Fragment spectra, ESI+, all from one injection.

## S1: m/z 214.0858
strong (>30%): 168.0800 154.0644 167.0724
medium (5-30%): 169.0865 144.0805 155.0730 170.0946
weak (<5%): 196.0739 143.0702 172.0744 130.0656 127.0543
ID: Composition C13H12NO2+; not identified further. Eluted at 2.7 min.
Peaks:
  196.0739 = C13H10NO+ (H2O lost)
  170.0946 = C12H12N+ (CO2 lost)
  168.0800 = C12H10N+ (CH2O2 lost)
  167.0724 = C12H9N+•
  154.0644 = C11H8N+ (C2H4O2 lost)
  144.0805 = C10H10N+ (C3H2O2 lost)

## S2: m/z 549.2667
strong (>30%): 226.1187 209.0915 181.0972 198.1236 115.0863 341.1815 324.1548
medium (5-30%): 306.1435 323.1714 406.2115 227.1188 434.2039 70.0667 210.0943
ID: Ion C25H37N6O8+, likely [M+H]+ of C25H36N6O8; structure open. Eluted at 2.8 min.
Possible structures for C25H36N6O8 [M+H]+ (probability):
  NC(=O)CCC(NC(=O)C1CCCN1C(=O)C1CCCN1C(=O)C1CCC(=O)N1)C(=O)N1CCCC1C(=O)O (in silico): 0.22
  other: 0.78
Peaks:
  434.2039 = C20H28N5O6+ (C5H9NO2 lost)
  406.2115 = C24H28N3O3+ (CH9N3O5 lost)
  341.1815 = C15H25N4O5+
  324.1548 = C15H22N3O5+
  306.1435 = C15H20N3O4+
  227.1188 = C14H15N2O+
  226.1187 = C10H16N3O3+
  209.0915 = C10H13N2O3+
  198.1236 = C9H16N3O2+
  181.0972 = C9H13N2O2+
  115.0863 = C5H11N2O+

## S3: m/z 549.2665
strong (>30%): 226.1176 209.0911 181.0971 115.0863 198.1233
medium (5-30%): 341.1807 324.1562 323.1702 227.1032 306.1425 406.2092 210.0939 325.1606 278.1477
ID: Ion C25H37N6O8+, likely [M+H]+ of C25H36N6O8; structure open. Class: Polypeptides. Eluted at 2.9 min.
Possible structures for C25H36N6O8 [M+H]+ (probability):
  NC(=O)CCC(NC(=O)C1CCCN1C(=O)C1CCCN1C(=O)C1CCC(=O)N1)C(=O)N1CCCC1C(=O)O (in silico): 0.22
  other: 0.78
Peaks:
  341.1807 = C15H25N4O5+
  226.1176 = C10H16N3O3+
  209.0911 = C10H13N2O3+
  198.1233 = C9H16N3O2+
  181.0971 = C9H13N2O2+
  115.0863 = C5H11N2O+

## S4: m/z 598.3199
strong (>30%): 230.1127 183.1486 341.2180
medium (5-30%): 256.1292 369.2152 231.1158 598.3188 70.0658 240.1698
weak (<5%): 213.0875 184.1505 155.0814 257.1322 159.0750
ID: Ion C26H44N7O9+, likely [M+H]+ of C26H43N7O9; structure open. Class: Polypeptides. Eluted at 3.1 min.
Possible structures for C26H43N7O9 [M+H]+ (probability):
  CCC(C)C(NC(=O)C1CCCN1C(=O)CNC(=O)C(N)C(C)O)C(=O)N1CCCC1C(=O)NC(CC(N)=O)C(=O)O (in silico): 0.15
  other: 0.85
Peaks:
  598.3188 = precursor
  369.2152 = C22H29N2O3+
  240.1698 = C12H22N3O2+
  183.1486 = C10H19N2O+
  70.0658 = C4H8N+

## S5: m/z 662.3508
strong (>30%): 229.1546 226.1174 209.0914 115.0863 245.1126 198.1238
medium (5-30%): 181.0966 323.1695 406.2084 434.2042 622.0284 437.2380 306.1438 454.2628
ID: Ion C31H48N7O9+, likely [M+H]+ of C31H47N7O9; structure open. Eluted at 3.7 min.
Peaks:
  437.2380 = C21H33N4O6+
  434.2042 = C20H28N5O6+
  229.1546 = C11H21N2O3+
  226.1174 = C10H16N3O3+
  209.0914 = C10H13N2O3+
  198.1238 = C9H16N3O2+
  181.0966 = C9H13N2O2+
  115.0863 = C5H11N2O+

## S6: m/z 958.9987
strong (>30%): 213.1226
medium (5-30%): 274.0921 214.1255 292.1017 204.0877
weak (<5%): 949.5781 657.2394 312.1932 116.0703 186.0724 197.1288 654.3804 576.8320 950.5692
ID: Unknown. Eluted at 4.0 min.

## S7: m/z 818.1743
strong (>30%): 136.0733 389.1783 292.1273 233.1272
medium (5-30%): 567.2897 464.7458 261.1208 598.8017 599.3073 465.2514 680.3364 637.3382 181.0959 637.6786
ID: No annotation. Eluted at 4.5 min.

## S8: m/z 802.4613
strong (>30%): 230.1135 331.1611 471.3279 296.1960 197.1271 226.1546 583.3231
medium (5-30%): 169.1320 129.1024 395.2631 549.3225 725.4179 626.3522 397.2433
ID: No confident match or formula. Eluted at 4.7 min.

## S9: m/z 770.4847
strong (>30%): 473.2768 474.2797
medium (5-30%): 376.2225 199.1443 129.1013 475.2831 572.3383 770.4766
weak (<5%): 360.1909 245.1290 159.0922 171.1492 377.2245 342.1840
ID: Ion C40H64N7O8+, likely [M+H]+ of C40H63N7O8; structure open. Eluted at 4.8 min.
Possible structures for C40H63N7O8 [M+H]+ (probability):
  CC(C)CC(NC(=O)C(Cc1ccccc1)NC(=O)C1CCCN1C(=O)C1CCCN1C(=O)C(NC(=O)C(NC(=O)C(N)C(C)C)C(C)C)C(C)C)C(=O)O (in silico): 0.15
  other: 0.85
Peaks:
  770.4766 = precursor
  245.1290 = C14H17N2O2+
  199.1443 = C10H19N2O2+
  129.1013 = C6H13N2O+

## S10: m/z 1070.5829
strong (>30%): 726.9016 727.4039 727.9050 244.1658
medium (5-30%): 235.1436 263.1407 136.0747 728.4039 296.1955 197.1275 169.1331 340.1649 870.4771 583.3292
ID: Unknown. Eluted at 5.4 min.

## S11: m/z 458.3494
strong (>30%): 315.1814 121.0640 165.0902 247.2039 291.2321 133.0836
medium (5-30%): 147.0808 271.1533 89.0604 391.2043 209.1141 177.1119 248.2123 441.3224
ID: Ion C25H48NO6+, likely [M+NH4]+ of C25H44O6; structure open. Eluted at 7.6 min.
Possible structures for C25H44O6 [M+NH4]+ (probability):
  CCCCCCC(C)(C)c1ccc(OCCOCCOCCOCCOCCO)cc1: 0.43
  CCCCCCCCCc1ccc(OCCOCCOCCOCCOCCO)cc1: 0.11
  CCCCCC(C)(CC)c1ccc(OCCOCCOCCOCCOCCO)cc1: 0.04
  CCC(C)CCC(CC)c1ccc(OCCOCCOCCOCCOCCO)cc1: 0.04
  other: 0.38
Peaks:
  441.3224 = C25H45O6+ (NH3 lost)
  315.1814 = C16H27O6+ (C9H21N lost)
  271.1533 = C14H23O5+ (C11H25NO lost)
  248.2123 = C17H28O+•
  247.2039 = C17H27O+
  165.0902 = C10H13O2+
  147.0808 = C10H11O+
  121.0640 = C8H9O+

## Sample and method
Source given for the study: food metagenome
Mass spectrometer: maXis
Study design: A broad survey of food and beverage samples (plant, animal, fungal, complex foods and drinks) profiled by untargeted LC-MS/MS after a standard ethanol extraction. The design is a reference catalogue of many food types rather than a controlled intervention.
Extract: ethanol-water (19:1)
Material: Cheese_goat_hard
Method: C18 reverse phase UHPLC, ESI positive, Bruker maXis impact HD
Setting: solid material, frozen
Dataset: GFOP - Food - Beverage - Data set 1
